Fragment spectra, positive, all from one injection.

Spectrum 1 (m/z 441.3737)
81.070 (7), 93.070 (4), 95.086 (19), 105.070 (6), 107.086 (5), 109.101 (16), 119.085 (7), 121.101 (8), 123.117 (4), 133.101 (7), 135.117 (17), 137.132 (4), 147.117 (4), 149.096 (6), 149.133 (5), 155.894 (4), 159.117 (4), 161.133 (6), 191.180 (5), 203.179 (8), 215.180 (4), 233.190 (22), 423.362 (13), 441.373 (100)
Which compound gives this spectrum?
Composition C30H49O2+; not identified further. Likely class: Prenol lipids. It comes off at 6.0 min.
Fragment ions: 81.070 = C6H9+; 93.070 = C7H9+; 95.086 = C7H11+; 105.070 = C8H9+; 107.086 = C8H11+; 109.101 = C8H13+; 119.085 = C9H11+; 121.101 = C9H13+; 123.117 = C9H15+; 133.101 = C10H13+; 135.117 = C10H15+; 137.132 = C10H17+; 147.117 = C11H15+; 149.096 = C10H13O+; 149.133 = C11H17+; 159.117 = C12H15+; 161.133 = C12H17+; 191.180 = C14H23+; 203.179 = C15H23+; 215.180 = C16H23+; 233.190 = C16H25O+; 423.362 = C30H47O+; 441.373 = C30H49O2+ precursor

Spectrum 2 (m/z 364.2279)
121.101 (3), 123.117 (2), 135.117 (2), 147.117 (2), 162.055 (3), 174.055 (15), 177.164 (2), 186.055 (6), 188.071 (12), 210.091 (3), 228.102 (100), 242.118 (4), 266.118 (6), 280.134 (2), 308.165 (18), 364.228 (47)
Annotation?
Composition C24H30NO2+; not identified further. It comes off at 5.6 min.
Fragment ions: 174.055 = C10H8NO2+; 186.055 = C11H8NO2+; 188.071 = C11H10NO2+; 228.102 = C14H14NO2+; 266.118 = C17H16NO2+; 308.165 = C20H22NO2+; 364.228 = C24H30NO2+ precursor

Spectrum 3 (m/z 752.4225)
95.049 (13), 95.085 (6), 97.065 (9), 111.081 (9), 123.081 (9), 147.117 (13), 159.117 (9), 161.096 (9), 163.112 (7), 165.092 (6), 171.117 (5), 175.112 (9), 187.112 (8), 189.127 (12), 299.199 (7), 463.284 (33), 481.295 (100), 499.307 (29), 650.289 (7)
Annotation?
Ion C39H62NO13+, likely [M+NH4]+ of C39H58O13; structure open. Likely class: Steroids and steroid derivatives. It comes off at 3.7 min.
Fragment ions: 95.049 = C6H7O+; 95.085 = C7H11+; 97.065 = C6H9O+; 111.081 = C7H11O+; 123.081 = C8H11O+; 147.117 = C11H15+; 159.117 = C12H15+; 161.096 = C11H13O+; 163.112 = C11H15O+; 165.092 = C10H13O2+; 171.117 = C13H15+; 175.112 = C12H15O+; 187.112 = C13H15O+; 189.127 = C13H17O+; 481.295 = C30H41O5+; 499.307 = C30H43O6+

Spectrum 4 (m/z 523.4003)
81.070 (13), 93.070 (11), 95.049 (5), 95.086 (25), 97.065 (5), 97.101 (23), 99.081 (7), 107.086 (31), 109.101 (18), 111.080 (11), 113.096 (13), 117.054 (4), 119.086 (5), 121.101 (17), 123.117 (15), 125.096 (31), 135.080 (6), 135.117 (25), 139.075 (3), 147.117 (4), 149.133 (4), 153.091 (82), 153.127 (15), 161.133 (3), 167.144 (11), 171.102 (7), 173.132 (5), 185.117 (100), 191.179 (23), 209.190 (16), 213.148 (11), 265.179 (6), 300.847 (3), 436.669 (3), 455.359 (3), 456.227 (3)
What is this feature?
Ion formula probably C31H55O6+. This ion alone may not settle the call. It comes off at 5.8 min.
Fragment ions: 81.070 = C6H9+; 93.070 = C7H9+; 95.049 = C6H7O+; 95.086 = C7H11+; 97.065 = C6H9O+; 97.101 = C7H13+; 99.081 = C6H11O+; 107.086 = C8H11+; 109.101 = C8H13+; 111.080 = C7H11O+; 113.096 = C7H13O+; 119.086 = C9H11+; 121.101 = C9H13+; 123.117 = C9H15+; 125.096 = C8H13O+; 135.080 = C9H11O+; 135.117 = C10H15+; 149.133 = C11H17+; 153.091 = C9H13O2+; 153.127 = C10H17O+; 167.144 = C11H19O+; 171.102 = C9H15O3+; 173.132 = C13H17+; 185.117 = C10H17O3+; 209.190 = C14H25O+; 213.148 = C12H21O3+; 265.179 = C16H25O3+

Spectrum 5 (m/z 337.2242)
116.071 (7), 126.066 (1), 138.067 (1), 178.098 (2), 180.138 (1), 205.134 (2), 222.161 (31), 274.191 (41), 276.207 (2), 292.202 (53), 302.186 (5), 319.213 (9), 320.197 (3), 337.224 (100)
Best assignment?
Ion C17H29N4O3+, likely [M+H]+ of C17H28N4O3; structure open. Likely class: Carboxylic acids and derivatives. It comes off at 3.0 min.
Fragment ions: 116.071 = C5H10NO2+; 222.161 = C12H20N3O+; 274.191 = C16H24N3O+; 276.207 = C16H26N3O+; 292.202 = C16H26N3O2+; 302.186 = C17H24N3O2+; 319.213 = C17H27N4O2+; 320.197 = C17H26N3O3+; 337.224 = C17H29N4O3+ precursor

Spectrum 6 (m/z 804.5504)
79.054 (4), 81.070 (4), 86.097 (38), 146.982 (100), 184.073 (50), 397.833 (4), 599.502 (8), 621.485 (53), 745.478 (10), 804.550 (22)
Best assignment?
Ion C44H80NNaO8P+, likely [M+Na]+ of C44H80NO8P; structure open. Likely class: Glycerophospholipids. It comes off at 7.7 min.
Fragment ions: 79.054 = C6H7+; 86.097 = C5H12N+; 146.982 = C2H5NaO4P+; 745.478 = C41H71NaO8P+; 804.550 = C44H80NNaO8P+ precursor

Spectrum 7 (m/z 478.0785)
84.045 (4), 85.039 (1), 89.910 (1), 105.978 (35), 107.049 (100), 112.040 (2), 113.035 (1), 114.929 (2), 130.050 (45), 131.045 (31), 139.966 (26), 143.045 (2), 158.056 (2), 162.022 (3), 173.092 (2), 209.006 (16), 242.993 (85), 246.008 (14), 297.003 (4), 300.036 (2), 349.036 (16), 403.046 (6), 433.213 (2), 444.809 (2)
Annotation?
Ion C17H24N3O7S3+, likely [M+H]+ of C17H23N3O7S3; structure open. Likely class: Carboxylic acids and derivatives. It comes off at 2.6 min.
Fragment ions: 107.049 = C7H7O+; 130.050 = C5H8NO3+; 131.045 = C4H7N2O3+; 139.966 = CH2NO5S+; 246.008 = C8H8NO6S+; 349.036 = C12H17N2O4S3+; 403.046 = C15H19N2O5S3+
Ranked candidates for C17H23N3O7S3 [M+H]+: NC(CCC(=O)NC(CSSSCc1ccc(O)cc1)C(=O)NCC(=O)O)C(=O)O (in silico) 0.11; none of these 0.89

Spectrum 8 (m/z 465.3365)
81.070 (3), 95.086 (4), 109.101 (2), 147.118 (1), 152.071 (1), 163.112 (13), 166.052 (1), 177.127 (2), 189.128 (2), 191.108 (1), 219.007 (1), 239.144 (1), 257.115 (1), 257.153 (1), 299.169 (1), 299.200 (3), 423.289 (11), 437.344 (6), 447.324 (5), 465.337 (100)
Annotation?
Composition C31H45O3+; not identified further. Likely class: Prenol lipids. It comes off at 6.2 min.
Fragment ions: 81.070 = C6H9+; 95.086 = C7H11+; 109.101 = C8H13+; 147.118 = C11H15+; 163.112 = C11H15O+; 177.127 = C12H17O+; 189.128 = C13H17O+; 191.108 = C12H15O2+; 239.144 = C17H19O+; 257.153 = C17H21O2+; 299.200 = C20H27O2+; 423.289 = C28H39O3+; 437.344 = C30H45O2+; 447.324 = C31H43O2+; 465.337 = C31H45O3+ precursor

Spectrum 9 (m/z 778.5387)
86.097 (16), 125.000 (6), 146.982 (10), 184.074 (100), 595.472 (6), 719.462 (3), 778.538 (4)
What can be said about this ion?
Ion C44H77NO8P+, likely [M+H]+ of C44H76NO8P; structure open. Likely class: Glycerophospholipids. It comes off at 5.2 min.
Fragment ions: 86.097 = C5H12N+; 125.000 = C2H6O4P+; 184.074 = C5H15NO4P+; 778.538 = C44H77NO8P+ precursor

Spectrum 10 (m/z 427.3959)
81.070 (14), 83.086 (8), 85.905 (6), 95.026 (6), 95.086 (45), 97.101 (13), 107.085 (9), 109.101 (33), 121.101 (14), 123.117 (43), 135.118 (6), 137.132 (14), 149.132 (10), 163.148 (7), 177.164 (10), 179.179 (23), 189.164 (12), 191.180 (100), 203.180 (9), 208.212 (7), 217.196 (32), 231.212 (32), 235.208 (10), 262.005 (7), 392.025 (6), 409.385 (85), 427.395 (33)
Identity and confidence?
Ion C30H51O+, likely [M+H]+ of C30H50O; structure open. It comes off at 6.2 min.
Fragment ions: 81.070 = C6H9+; 83.086 = C6H11+; 95.086 = C7H11+; 97.101 = C7H13+; 107.085 = C8H11+; 109.101 = C8H13+; 121.101 = C9H13+; 123.117 = C9H15+; 135.118 = C10H15+; 137.132 = C10H17+; 149.132 = C11H17+; 163.148 = C12H19+; 177.164 = C13H21+; 179.179 = C13H23+; 189.164 = C14H21+; 191.180 = C14H23+; 203.180 = C15H23+; 217.196 = C16H25+; 231.212 = C17H27+; 409.385 = C30H49+; 427.395 = C30H51O+ precursor

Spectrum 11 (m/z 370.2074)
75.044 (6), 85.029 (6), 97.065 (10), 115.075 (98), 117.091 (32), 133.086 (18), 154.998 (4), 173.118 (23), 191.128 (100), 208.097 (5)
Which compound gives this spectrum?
Ion C15H32NO9+, likely [M+NH4]+ of C15H28O9; structure open. It comes off at 1.5 min.
Fragment ions: 75.044 = C3H7O2+; 85.029 = C4H5O2+; 97.065 = C6H9O+; 115.075 = C6H11O2+; 117.091 = C6H13O2+; 133.086 = C6H13O3+; 173.118 = C9H17O3+; 191.128 = C9H19O4+

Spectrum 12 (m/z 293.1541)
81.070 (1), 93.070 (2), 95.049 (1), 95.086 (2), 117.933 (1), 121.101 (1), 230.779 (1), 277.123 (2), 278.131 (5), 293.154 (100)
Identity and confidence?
Ion formula probably C20H21O2+. It comes off at 5.4 min.
Fragment ions: 81.070 = C6H9+; 93.070 = C7H9+; 95.049 = C6H7O+; 95.086 = C7H11+; 121.101 = C9H13+; 277.123 = C19H17O2+; 278.131 = C19H18O2+•; 293.154 = C20H21O2+ precursor

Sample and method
Organism: Cucumis melo
MS platform: Q Exactive
Study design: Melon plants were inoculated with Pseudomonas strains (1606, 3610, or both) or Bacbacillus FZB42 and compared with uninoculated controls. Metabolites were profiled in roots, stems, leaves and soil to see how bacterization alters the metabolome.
This injection: treatment: Pseudomonas 1606; material: root
Project: bacterized plants
Keywords: Bacterized plants
